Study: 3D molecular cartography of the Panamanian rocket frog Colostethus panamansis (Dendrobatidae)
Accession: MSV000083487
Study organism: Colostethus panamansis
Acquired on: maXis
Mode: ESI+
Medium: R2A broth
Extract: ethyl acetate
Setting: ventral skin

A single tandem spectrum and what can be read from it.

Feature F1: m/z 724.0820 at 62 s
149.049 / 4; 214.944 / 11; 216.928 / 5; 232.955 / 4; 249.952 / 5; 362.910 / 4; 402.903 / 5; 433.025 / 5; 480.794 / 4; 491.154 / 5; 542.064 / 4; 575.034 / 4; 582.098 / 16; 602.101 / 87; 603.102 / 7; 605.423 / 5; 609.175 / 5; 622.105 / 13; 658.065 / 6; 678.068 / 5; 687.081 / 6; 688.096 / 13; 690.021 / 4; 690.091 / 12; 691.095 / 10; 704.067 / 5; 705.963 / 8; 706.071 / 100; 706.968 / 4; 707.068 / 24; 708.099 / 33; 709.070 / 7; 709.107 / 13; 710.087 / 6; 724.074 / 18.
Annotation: Fragment formulas: 706.071 C27H30BrFNO15+, 602.101 C25H30BrFNO10+. The ion is best explained as C27H32BrFNO16+.
